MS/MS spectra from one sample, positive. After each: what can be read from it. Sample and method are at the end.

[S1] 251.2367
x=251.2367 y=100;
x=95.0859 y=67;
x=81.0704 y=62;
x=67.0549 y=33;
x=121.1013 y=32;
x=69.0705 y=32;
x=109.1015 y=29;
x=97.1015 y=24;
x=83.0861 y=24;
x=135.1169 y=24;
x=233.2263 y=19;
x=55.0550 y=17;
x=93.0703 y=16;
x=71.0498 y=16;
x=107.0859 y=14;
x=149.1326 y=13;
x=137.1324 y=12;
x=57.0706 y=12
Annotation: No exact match. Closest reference: FA 18:1 ([M+H-H2O]+ 265.2526), shifted by -14.0157 (-CH2). (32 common, 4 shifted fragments) That gives C17H31O+. RT 374 s.
Peak assignments: 55.0550 C4H7+ | 57.0706 C4H9+ | 67.0549 C5H7+ | 69.0705 C5H9+ | 71.0498 C4H7O+ | 81.0704 C6H9+ | 83.0861 C6H11+ | 93.0703 C7H9+ | 95.0859 C7H11+ | 97.1015 C7H13+ | 107.0859 C8H11+ | 109.1015 C8H13+ | 121.1013 C9H13+ | 135.1169 C10H15+ | 137.1324 C10H17+ | 149.1326 C11H17+ | 233.2263 C17H29+ (loss of H2O) | 251.2367 C17H31O+ precursor

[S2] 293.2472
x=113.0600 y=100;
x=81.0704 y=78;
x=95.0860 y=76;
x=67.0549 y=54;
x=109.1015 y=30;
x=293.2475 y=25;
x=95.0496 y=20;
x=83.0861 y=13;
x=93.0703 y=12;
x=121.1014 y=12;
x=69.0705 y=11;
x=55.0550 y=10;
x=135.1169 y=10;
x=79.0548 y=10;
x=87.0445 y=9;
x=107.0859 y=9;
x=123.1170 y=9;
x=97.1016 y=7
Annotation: Ion formula C19H33O2+; adduct and structure open. Estimated probability 1.00. RT 375 s.
Ranked candidates for C19H32O2 [M+H]+: 0.08 1-hydroxynonadeca-2,5,10-trien-4-one, CCCCCCCCC=CCCCC=CC(=O)C=CCO | 0.92 something else
Peak assignments: 55.0550 C4H7+ | 67.0549 C5H7+ | 69.0705 C5H9+ | 79.0548 C6H7+ | 81.0704 C6H9+ | 83.0861 C6H11+ | 87.0445 C4H7O2+ | 93.0703 C7H9+ | 95.0496 C6H7O+ | 95.0860 C7H11+ | 97.1016 C7H13+ | 107.0859 C8H11+ | 109.1015 C8H13+ | 113.0600 C6H9O2+ | 121.1014 C9H13+ | 123.1170 C9H15+ | 135.1169 C10H15+ | 293.2475 C19H33O2+ precursor

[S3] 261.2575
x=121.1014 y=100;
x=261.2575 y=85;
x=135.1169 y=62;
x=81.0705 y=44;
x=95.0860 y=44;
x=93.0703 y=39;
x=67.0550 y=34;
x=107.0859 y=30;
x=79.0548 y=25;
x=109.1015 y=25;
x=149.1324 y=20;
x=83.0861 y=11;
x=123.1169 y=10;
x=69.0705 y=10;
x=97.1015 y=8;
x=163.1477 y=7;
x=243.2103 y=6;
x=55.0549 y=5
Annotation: Ion formula C19H33+; adduct and structure open. Estimated probability 1.00. RT 377 s.
Peak assignments: 55.0549 C4H7+ | 67.0550 C5H7+ | 69.0705 C5H9+ | 79.0548 C6H7+ | 81.0705 C6H9+ | 83.0861 C6H11+ | 93.0703 C7H9+ | 95.0860 C7H11+ | 97.1015 C7H13+ | 107.0859 C8H11+ | 109.1015 C8H13+ | 121.1014 C9H13+ | 123.1169 C9H15+ | 135.1169 C10H15+ | 149.1324 C11H17+ | 163.1477 C12H19+ (loss of C7H14) | 261.2575 C19H33+ precursor

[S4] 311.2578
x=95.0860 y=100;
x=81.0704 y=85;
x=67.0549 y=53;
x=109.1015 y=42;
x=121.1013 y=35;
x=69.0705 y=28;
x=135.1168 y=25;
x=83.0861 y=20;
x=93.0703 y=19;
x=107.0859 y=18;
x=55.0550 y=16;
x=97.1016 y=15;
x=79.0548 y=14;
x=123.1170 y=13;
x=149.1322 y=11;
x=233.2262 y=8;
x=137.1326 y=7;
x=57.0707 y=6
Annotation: Ion formula C19H35O3+; adduct and structure open. Class: Fatty Acyls. Estimated probability 1.00. RT 377 s.
Peak assignments: 55.0550 C4H7+ | 57.0707 C4H9+ | 67.0549 C5H7+ | 69.0705 C5H9+ | 79.0548 C6H7+ | 81.0704 C6H9+ | 83.0861 C6H11+ | 93.0703 C7H9+ | 95.0860 C7H11+ | 97.1016 C7H13+ | 107.0859 C8H11+ | 109.1015 C8H13+ | 121.1013 C9H13+ | 123.1170 C9H15+ | 135.1168 C10H15+ | 137.1326 C10H17+ | 149.1322 C11H17+ | 233.2262 C17H29+ (loss of C2H6O3)

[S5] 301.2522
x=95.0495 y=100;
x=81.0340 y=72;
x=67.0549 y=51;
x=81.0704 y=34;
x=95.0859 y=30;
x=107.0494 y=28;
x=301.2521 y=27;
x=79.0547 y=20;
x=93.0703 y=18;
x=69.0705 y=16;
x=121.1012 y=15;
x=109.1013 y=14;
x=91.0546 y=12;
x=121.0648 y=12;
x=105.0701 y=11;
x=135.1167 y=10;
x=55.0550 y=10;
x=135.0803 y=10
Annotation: Ion formula C21H33O+; adduct and structure open. Estimated probability 0.99. RT 378 s.
Peak assignments: 55.0550 C4H7+ | 67.0549 C5H7+ | 69.0705 C5H9+ | 79.0547 C6H7+ | 81.0340 C5H5O+ | 81.0704 C6H9+ | 91.0546 C7H7+ | 93.0703 C7H9+ | 95.0495 C6H7O+ | 95.0859 C7H11+ | 105.0701 C8H9+ | 107.0494 C7H7O+ | 109.1013 C8H13+ | 121.0648 C8H9O+ | 121.1012 C9H13+ | 135.0803 C9H11O+ | 135.1167 C10H15+ | 301.2521 C21H33O+ precursor

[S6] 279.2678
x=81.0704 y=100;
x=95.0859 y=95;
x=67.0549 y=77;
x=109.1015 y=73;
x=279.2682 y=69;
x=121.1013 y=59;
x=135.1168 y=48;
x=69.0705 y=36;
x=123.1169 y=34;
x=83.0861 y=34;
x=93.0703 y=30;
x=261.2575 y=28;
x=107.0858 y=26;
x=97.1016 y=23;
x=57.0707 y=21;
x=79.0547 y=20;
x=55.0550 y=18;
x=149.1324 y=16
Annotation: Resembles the [M+H-H2O]+ spectrum of FA 18:1 (m/z 265.2526); the precursor differs by +CH2. (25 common, 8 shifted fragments) Ion formula C19H35O+. Likely change: one more CH2 (methylated form or homolog). RT 378 s.
Peak assignments: 55.0550 C4H7+ | 57.0707 C4H9+ | 67.0549 C5H7+ | 69.0705 C5H9+ | 79.0547 C6H7+ | 81.0704 C6H9+ | 83.0861 C6H11+ | 93.0703 C7H9+ | 95.0859 C7H11+ | 97.1016 C7H13+ | 107.0858 C8H11+ | 109.1015 C8H13+ | 121.1013 C9H13+ | 123.1169 C9H15+ | 135.1168 C10H15+ | 149.1324 C11H17+ | 261.2575 C19H33+ (loss of H2O) | 279.2682 C19H35O+ precursor

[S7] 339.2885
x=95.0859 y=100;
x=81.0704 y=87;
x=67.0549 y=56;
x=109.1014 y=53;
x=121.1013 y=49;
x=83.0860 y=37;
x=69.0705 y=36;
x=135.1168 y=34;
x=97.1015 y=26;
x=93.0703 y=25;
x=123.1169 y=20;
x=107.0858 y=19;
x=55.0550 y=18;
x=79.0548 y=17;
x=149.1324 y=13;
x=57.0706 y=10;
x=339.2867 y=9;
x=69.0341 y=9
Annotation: Ion C21H39O3+, likely [M+H-H2O]+ of C21H40O4; structure open. Estimated probability 0.96. RT 380 s.
Peak assignments: 55.0550 C4H7+ | 57.0706 C4H9+ | 67.0549 C5H7+ | 69.0341 C4H5O+ | 69.0705 C5H9+ | 79.0548 C6H7+ | 81.0704 C6H9+ | 83.0860 C6H11+ | 93.0703 C7H9+ | 95.0859 C7H11+ | 97.1015 C7H13+ | 107.0858 C8H11+ | 109.1014 C8H13+ | 121.1013 C9H13+ | 123.1169 C9H15+ | 135.1168 C10H15+ | 149.1324 C11H17+ | 339.2867 C21H39O3+ precursor

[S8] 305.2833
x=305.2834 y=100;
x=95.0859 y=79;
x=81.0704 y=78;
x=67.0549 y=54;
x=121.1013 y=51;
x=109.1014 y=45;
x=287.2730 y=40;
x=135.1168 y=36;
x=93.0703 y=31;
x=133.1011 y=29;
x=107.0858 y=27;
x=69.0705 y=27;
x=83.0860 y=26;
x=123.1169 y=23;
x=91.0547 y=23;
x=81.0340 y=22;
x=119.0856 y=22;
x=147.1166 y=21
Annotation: Ion formula C21H37O+; adduct and structure open. Estimated probability 1.00. RT 382 s.
Peak assignments: 67.0549 C5H7+ | 69.0705 C5H9+ | 81.0340 C5H5O+ | 81.0704 C6H9+ | 83.0860 C6H11+ | 91.0547 C7H7+ | 93.0703 C7H9+ | 95.0859 C7H11+ | 107.0858 C8H11+ | 109.1014 C8H13+ | 119.0856 C9H11+ | 121.1013 C9H13+ | 123.1169 C9H15+ | 133.1011 C10H13+ | 135.1168 C10H15+ | 147.1166 C11H15+ | 287.2730 C21H35+ (loss of H2O) | 305.2834 C21H37O+ precursor

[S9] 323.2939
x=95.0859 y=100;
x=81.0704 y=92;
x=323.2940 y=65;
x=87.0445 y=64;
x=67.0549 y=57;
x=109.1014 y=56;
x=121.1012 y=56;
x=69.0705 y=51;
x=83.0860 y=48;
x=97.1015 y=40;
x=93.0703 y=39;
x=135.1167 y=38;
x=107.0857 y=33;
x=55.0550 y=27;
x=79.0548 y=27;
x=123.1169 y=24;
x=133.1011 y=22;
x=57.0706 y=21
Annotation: Ion formula C21H39O2+; adduct and structure open. Class: Fatty Acyls. Estimated probability 1.00. RT 382 s.
Peak assignments: 55.0550 C4H7+ | 57.0706 C4H9+ | 67.0549 C5H7+ | 69.0705 C5H9+ | 79.0548 C6H7+ | 81.0704 C6H9+ | 83.0860 C6H11+ | 87.0445 C4H7O2+ | 93.0703 C7H9+ | 95.0859 C7H11+ | 97.1015 C7H13+ | 107.0857 C8H11+ | 109.1014 C8H13+ | 121.1012 C9H13+ | 123.1169 C9H15+ | 133.1011 C10H13+ | 135.1167 C10H15+ | 323.2940 C21H39O2+ precursor

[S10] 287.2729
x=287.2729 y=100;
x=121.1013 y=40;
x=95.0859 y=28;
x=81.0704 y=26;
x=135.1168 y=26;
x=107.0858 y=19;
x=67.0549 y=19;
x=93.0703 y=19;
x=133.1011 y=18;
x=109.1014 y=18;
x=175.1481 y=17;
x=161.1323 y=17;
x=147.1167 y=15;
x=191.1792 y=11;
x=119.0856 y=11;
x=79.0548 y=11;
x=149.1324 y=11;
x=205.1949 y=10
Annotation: Ion formula C21H35+; adduct and structure open. Estimated probability 0.99. RT 382 s.
Peak assignments: 67.0549 C5H7+ | 79.0548 C6H7+ | 81.0704 C6H9+ | 93.0703 C7H9+ | 95.0859 C7H11+ | 107.0858 C8H11+ | 109.1014 C8H13+ | 119.0856 C9H11+ | 121.1013 C9H13+ | 133.1011 C10H13+ | 135.1168 C10H15+ | 147.1167 C11H15+ | 149.1324 C11H17+ | 161.1323 C12H17+ | 175.1481 C13H19+ | 191.1792 C14H23+ (loss of C7H12) | 205.1949 C15H25+ (loss of C6H10) | 287.2729 C21H35+ precursor

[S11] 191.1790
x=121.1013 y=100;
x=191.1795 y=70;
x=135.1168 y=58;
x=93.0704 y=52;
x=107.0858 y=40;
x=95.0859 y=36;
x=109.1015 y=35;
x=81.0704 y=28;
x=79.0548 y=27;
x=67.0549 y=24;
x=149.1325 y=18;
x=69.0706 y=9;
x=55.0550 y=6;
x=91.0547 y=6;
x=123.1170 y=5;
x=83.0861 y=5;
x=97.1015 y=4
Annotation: Ion formula C14H23+; adduct and structure open. Estimated probability 1.00. RT 386 s.
Peak assignments: 55.0550 C4H7+ | 67.0549 C5H7+ | 69.0706 C5H9+ | 79.0548 C6H7+ | 81.0704 C6H9+ | 83.0861 C6H11+ | 91.0547 C7H7+ | 93.0704 C7H9+ (loss of C7H14) | 95.0859 C7H11+ (loss of C7H12) | 97.1015 C7H13+ (loss of C7H10) | 107.0858 C8H11+ (loss of C6H12) | 109.1015 C8H13+ (loss of C6H10) | 121.1013 C9H13+ (loss of C5H10) | 123.1170 C9H15+ (loss of C5H8) | 135.1168 C10H15+ (loss of C4H8) | 149.1325 C11H17+ (loss of C3H6) | 191.1795 C14H23+ precursor

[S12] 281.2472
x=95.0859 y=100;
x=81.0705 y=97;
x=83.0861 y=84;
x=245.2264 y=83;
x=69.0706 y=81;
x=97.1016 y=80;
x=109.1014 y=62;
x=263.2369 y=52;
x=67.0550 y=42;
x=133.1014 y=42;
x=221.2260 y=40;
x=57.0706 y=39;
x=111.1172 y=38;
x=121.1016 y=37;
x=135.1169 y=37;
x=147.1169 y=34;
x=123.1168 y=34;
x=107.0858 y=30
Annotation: Ion formula C18H33O2+; adduct and structure open. Estimated probability 1.00. RT 388 s.
Peak assignments: 57.0706 C4H9+ | 67.0550 C5H7+ | 69.0706 C5H9+ | 81.0705 C6H9+ | 83.0861 C6H11+ | 95.0859 C7H11+ | 97.1016 C7H13+ | 107.0858 C8H11+ | 109.1014 C8H13+ | 111.1172 C8H15+ | 121.1016 C9H13+ | 123.1168 C9H15+ | 133.1014 C10H13+ | 135.1169 C10H15+ | 147.1169 C11H15+ | 221.2260 C16H29+ (loss of C2H4O2) | 245.2264 C18H29+ (loss of 2 H2O) | 263.2369 C18H31O+ (loss of H2O)

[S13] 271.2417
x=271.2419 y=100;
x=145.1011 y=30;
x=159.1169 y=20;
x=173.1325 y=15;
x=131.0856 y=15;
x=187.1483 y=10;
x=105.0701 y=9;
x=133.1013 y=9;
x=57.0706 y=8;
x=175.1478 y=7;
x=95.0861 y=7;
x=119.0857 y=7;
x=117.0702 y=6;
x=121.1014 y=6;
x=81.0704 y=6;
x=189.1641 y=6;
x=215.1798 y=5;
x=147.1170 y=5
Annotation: Ion formula C20H31+; adduct and structure open. Estimated probability 1.00. RT 388 s.
Peak assignments: 57.0706 C4H9+ | 81.0704 C6H9+ | 95.0861 C7H11+ | 105.0701 C8H9+ | 117.0702 C9H9+ | 119.0857 C9H11+ | 121.1014 C9H13+ | 131.0856 C10H11+ | 133.1013 C10H13+ | 145.1011 C11H13+ | 147.1170 C11H15+ | 159.1169 C12H15+ | 173.1325 C13H17+ (loss of C7H14) | 175.1478 C13H19+ (loss of C7H12) | 187.1483 C14H19+ (loss of C6H12) | 189.1641 C14H21+ (loss of C6H10) | 215.1798 C16H23+ (loss of C4H8) | 271.2419 C20H31+ precursor

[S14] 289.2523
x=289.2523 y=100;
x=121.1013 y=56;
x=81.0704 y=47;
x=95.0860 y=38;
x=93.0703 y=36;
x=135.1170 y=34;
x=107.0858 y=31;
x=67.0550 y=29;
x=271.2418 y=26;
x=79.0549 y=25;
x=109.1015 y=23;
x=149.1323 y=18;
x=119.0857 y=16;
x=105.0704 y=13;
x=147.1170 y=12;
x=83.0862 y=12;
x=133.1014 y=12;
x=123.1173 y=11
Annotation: Ion formula C20H33O+; adduct and structure open. Estimated probability 1.00. RT 389 s.
Peak assignments: 67.0550 C5H7+ | 79.0549 C6H7+ | 81.0704 C6H9+ | 83.0862 C6H11+ | 93.0703 C7H9+ | 95.0860 C7H11+ | 105.0704 C8H9+ | 107.0858 C8H11+ | 109.1015 C8H13+ | 119.0857 C9H11+ | 121.1013 C9H13+ | 123.1173 C9H15+ | 133.1014 C10H13+ | 135.1170 C10H15+ | 147.1170 C11H15+ | 149.1323 C11H17+ | 271.2418 C20H31+ (loss of H2O) | 289.2523 C20H33O+ precursor

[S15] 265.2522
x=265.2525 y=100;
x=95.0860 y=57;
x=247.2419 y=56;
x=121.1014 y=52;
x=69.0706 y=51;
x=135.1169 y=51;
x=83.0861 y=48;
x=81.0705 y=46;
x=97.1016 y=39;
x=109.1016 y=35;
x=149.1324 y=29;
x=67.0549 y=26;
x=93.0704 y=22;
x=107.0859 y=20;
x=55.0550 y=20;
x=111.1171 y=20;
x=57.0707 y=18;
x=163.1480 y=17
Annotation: Ion formula C18H33O+; adduct and structure open. Estimated probability 1.00. RT 394 s.
Peak assignments: 55.0550 C4H7+ | 57.0707 C4H9+ | 67.0549 C5H7+ | 69.0706 C5H9+ | 81.0705 C6H9+ | 83.0861 C6H11+ | 93.0704 C7H9+ | 95.0860 C7H11+ | 97.1016 C7H13+ | 107.0859 C8H11+ | 109.1016 C8H13+ | 111.1171 C8H15+ | 121.1014 C9H13+ | 135.1169 C10H15+ | 149.1324 C11H17+ | 163.1480 C12H19+ | 247.2419 C18H31+ (loss of H2O) | 265.2525 C18H33O+ precursor

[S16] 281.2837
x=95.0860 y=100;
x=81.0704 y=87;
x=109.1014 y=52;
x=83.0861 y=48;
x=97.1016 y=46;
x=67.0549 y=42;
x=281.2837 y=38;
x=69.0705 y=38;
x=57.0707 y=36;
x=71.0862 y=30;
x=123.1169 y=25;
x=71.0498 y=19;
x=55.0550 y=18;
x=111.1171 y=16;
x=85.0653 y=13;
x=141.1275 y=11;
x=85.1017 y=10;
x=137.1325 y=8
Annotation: Ion formula C19H37O+; adduct and structure open. Estimated probability 1.00. RT 398 s.
Peak assignments: 55.0550 C4H7+ | 57.0707 C4H9+ | 67.0549 C5H7+ | 69.0705 C5H9+ | 71.0498 C4H7O+ | 71.0862 C5H11+ | 81.0704 C6H9+ | 83.0861 C6H11+ | 85.0653 C5H9O+ | 85.1017 C6H13+ | 95.0860 C7H11+ | 97.1016 C7H13+ | 109.1014 C8H13+ | 111.1171 C8H15+ | 123.1169 C9H15+ | 137.1325 C10H17+ | 141.1275 C9H17O+ | 281.2837 C19H37O+ precursor

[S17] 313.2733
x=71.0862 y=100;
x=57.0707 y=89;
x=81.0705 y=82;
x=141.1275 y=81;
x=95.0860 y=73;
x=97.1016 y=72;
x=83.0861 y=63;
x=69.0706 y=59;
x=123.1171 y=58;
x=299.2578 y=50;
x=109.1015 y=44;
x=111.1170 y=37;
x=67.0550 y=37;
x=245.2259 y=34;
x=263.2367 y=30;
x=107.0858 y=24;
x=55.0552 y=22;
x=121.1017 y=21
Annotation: Ion C19H37O3+, likely [M+H]+ of C19H36O3; structure open. Estimated probability 0.99. RT 399 s.
Ranked candidates for C19H36O3 [M+H]+: 0.27 Methyl 10-oxooctadecanoate, CCCCCCCCC(=O)CCCCCCCCC(=O)OC | 0.73 something else
Peak assignments: 55.0552 C4H7+ | 57.0707 C4H9+ | 67.0550 C5H7+ | 69.0706 C5H9+ | 71.0862 C5H11+ | 81.0705 C6H9+ | 83.0861 C6H11+ | 95.0860 C7H11+ | 97.1016 C7H13+ | 107.0858 C8H11+ | 109.1015 C8H13+ | 111.1170 C8H15+ | 121.1017 C9H13+ | 123.1171 C9H15+ | 141.1275 C9H17O+ | 245.2259 C18H29+ (loss of CH8O3) | 263.2367 C18H31O+ (loss of CH6O2) | 299.2578 C18H35O3+ (loss of CH2)

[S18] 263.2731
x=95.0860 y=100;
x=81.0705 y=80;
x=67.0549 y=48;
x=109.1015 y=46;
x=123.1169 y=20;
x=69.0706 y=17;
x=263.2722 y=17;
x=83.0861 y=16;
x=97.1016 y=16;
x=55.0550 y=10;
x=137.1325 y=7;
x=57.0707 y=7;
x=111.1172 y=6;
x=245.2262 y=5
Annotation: Ion formula C19H35+; adduct and structure open. Estimated probability 0.99. RT 400 s.
Peak assignments: 55.0550 C4H7+ | 57.0707 C4H9+ | 67.0549 C5H7+ | 69.0706 C5H9+ | 81.0705 C6H9+ | 83.0861 C6H11+ | 95.0860 C7H11+ | 97.1016 C7H13+ | 109.1015 C8H13+ | 111.1172 C8H15+ | 123.1169 C9H15+ | 137.1325 C10H17+ | 263.2722 C19H35+ precursor

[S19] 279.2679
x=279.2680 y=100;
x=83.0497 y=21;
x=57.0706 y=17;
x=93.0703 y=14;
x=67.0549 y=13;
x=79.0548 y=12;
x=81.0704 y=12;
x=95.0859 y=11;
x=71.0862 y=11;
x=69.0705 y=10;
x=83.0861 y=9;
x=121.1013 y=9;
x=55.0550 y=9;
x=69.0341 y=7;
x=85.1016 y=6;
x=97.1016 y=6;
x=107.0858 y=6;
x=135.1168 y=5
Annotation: Ion formula C19H35O+; adduct and structure open. Estimated probability 0.99. RT 404 s.
Ranked candidates for C19H34O [M+H]+: 0.07 nonadec-1-yn-4-one, C#CCC(=O)CCCCCCCCCCCCCCC | 0.05 C#CC(O)C=CCCCCCCCCCCCCCC (in silico) | 0.88 something else
Peak assignments: 55.0550 C4H7+ | 57.0706 C4H9+ | 67.0549 C5H7+ | 69.0341 C4H5O+ | 69.0705 C5H9+ | 71.0862 C5H11+ | 79.0548 C6H7+ | 81.0704 C6H9+ | 83.0497 C5H7O+ | 83.0861 C6H11+ | 85.1016 C6H13+ | 93.0703 C7H9+ | 95.0859 C7H11+ | 97.1016 C7H13+ | 107.0858 C8H11+ | 121.1013 C9H13+ | 135.1168 C10H15+ | 279.2680 C19H35O+ precursor

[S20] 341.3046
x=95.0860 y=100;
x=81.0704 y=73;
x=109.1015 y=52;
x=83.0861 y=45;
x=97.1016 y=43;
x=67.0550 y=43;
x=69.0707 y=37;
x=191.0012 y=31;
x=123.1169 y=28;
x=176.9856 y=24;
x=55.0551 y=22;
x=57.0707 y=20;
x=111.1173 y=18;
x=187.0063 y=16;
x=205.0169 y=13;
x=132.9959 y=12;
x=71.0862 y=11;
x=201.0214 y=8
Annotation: Ion formula C21H41O3+; adduct and structure open. Estimated probability 1.00. RT 409 s.
Ranked candidates for C21H40O3 [M+H]+: 0.14 (2-heptadec-8-enyl-1,3-dioxolan-4-yl)methanol, CCCCCCCCC=CCCCCCCCC1OCC(CO)O1 | 0.86 something else
Peak assignments: 55.0551 C4H7+ | 57.0707 C4H9+ | 67.0550 C5H7+ | 69.0707 C5H9+ | 71.0862 C5H11+ | 81.0704 C6H9+ | 83.0861 C6H11+ | 95.0860 C7H11+ | 97.1016 C7H13+ | 109.1015 C8H13+ | 111.1173 C8H15+ | 123.1169 C9H15+

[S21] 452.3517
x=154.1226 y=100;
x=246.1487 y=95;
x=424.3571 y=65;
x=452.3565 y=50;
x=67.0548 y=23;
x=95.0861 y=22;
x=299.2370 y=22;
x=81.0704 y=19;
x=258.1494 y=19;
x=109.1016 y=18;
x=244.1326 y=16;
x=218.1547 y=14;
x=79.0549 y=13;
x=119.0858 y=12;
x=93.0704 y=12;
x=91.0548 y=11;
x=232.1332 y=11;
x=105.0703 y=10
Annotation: Unassigned. RT 410 s.

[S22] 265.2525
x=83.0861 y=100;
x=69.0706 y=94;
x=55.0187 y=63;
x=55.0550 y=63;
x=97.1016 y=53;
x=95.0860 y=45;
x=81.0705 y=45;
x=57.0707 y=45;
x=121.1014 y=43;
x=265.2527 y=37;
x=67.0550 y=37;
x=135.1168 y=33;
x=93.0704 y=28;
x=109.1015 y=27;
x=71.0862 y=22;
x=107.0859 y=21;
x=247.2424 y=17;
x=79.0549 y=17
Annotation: Ion C18H33O+, likely [M+H-H2O]+ of C18H34O2; structure open. Estimated probability 0.92. RT 423 s.
Peak assignments: 55.0187 C3H3O+ | 55.0550 C4H7+ | 57.0707 C4H9+ | 67.0550 C5H7+ | 69.0706 C5H9+ | 71.0862 C5H11+ | 79.0549 C6H7+ | 81.0705 C6H9+ | 83.0861 C6H11+ | 93.0704 C7H9+ | 95.0860 C7H11+ | 97.1016 C7H13+ | 107.0859 C8H11+ | 109.1015 C8H13+ | 121.1014 C9H13+ | 135.1168 C10H15+ | 247.2424 C18H31+ (loss of H2O) | 265.2527 C18H33O+ precursor

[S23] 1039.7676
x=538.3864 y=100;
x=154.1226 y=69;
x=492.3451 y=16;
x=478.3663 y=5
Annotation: No annotation. RT 431 s.

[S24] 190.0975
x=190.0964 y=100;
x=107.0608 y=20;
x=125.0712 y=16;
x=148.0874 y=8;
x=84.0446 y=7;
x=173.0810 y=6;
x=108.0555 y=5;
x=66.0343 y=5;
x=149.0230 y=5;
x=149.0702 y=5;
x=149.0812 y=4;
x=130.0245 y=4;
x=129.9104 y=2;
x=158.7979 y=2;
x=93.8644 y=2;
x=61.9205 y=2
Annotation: Ion formula C10H12N3O+; adduct and structure open. Estimated probability 0.99. RT 441 s.
Peak assignments: 66.0343 C4H4N+ | 84.0446 C4H6NO+ | 107.0608 C6H7N2+ (loss of C4H5NO) | 108.0555 C5H6N3+ (loss of C5H6O) | 125.0712 C6H9N2O+ (loss of C4H3N) | 148.0874 C8H10N3+ (loss of C2H2O) | 149.0702 C8H9N2O+ (loss of C2H3N) | 190.0964 C10H12N3O+ precursor

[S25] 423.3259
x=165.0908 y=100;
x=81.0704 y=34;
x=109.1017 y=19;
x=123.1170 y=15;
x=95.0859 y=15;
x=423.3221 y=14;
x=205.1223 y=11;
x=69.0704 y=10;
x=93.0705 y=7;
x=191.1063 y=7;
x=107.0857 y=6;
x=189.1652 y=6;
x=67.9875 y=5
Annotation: Ion formula C29H43O2+; adduct and structure open. Estimated probability 1.00. RT 451 s.
Peak assignments: 69.0704 C5H9+ | 81.0704 C6H9+ | 93.0705 C7H9+ | 95.0859 C7H11+ | 107.0857 C8H11+ | 109.1017 C8H13+ | 123.1170 C9H15+ | 165.0908 C10H13O2+ | 191.1063 C12H15O2+ | 205.1223 C13H17O2+ | 423.3221 C29H43O2+ precursor

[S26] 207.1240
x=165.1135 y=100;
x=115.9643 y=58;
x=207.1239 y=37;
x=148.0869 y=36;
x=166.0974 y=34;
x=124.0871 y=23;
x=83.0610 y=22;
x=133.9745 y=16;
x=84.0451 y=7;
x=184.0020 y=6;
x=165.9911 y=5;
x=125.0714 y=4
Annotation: Ion formula C10H15N4O+; adduct and structure open. Estimated probability 0.95. RT 463 s.
Peak assignments: 83.0610 C4H7N2+ | 84.0451 C4H6NO+ | 124.0871 C6H10N3+ (loss of C4H5NO) | 125.0714 C6H9N2O+ (loss of C4H6N2) | 148.0869 C8H10N3+ (loss of C2H5NO) | 165.1135 C8H13N4+ (loss of C2H2O) | 166.0974 C8H12N3O+ (loss of C2H3N) | 207.1239 C10H15N4O+ precursor

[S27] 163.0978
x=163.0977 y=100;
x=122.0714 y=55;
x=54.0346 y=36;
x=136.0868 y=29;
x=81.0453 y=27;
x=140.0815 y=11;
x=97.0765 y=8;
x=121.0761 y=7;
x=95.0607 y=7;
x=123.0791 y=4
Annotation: Ion formula C8H11N4+; adduct and structure open. Estimated probability 1.00. RT 464 s.
Peak assignments: 54.0346 C3H4N+ | 81.0453 C4H5N2+ (loss of C4H6N2) | 95.0607 C5H7N2+ (loss of C3H4N2) | 97.0765 C5H9N2+ (loss of C3H2N2) | 121.0761 C7H9N2+ (loss of CH2N2) | 122.0714 C6H8N3+ (loss of C2H3N) | 136.0868 C7H10N3+ (loss of HCN) | 163.0977 C8H11N4+ precursor

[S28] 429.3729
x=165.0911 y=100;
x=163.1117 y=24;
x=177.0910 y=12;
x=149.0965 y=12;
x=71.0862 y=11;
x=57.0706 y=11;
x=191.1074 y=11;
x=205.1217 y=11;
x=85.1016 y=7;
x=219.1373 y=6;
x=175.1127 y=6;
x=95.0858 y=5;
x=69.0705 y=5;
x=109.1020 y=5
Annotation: Ion formula C29H49O2+; adduct and structure open. Estimated probability 0.98. RT 464 s.
Ranked candidates for C29H48O2 [M+H]+: 0.26 Cc1c(C)c2c(c(C)c1O)CCC(C)(C=CCC(C)CCCC(C)CCCC(C)C)O2 | 0.74 something else
Peak assignments: 57.0706 C4H9+ | 69.0705 C5H9+ | 71.0862 C5H11+ | 85.1016 C6H13+ | 95.0858 C7H11+ | 109.1020 C8H13+ | 149.0965 C10H13O+ | 163.1117 C11H15O+ | 165.0911 C10H13O2+ | 175.1127 C12H15O+ | 177.0910 C11H13O2+ | 191.1074 C12H15O2+ | 205.1217 C13H17O2+ | 219.1373 C14H19O2+

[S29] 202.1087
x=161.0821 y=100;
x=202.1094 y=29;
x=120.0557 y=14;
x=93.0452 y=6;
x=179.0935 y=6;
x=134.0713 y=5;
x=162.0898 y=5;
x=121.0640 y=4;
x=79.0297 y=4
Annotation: Ion formula C10H12N5+; adduct and structure open. Estimated probability 1.00. RT 465 s.
Peak assignments: 79.0297 C4H3N2+ | 93.0452 C5H5N2+ | 120.0557 C6H6N3+ (loss of C4H6N2) | 134.0713 C7H8N3+ (loss of C3H4N2) | 161.0821 C8H9N4+ (loss of C2H3N) | 202.1094 C10H12N5+ precursor

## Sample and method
Species: Homo sapiens
Acquired on: Q Exactive
Material: feces
Extract: methanol-water (1:1)
Method: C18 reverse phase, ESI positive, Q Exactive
Treatment: anti-inflammatory diet
Time: visit T3
Clinical group: rheumatoid arthritis
Project: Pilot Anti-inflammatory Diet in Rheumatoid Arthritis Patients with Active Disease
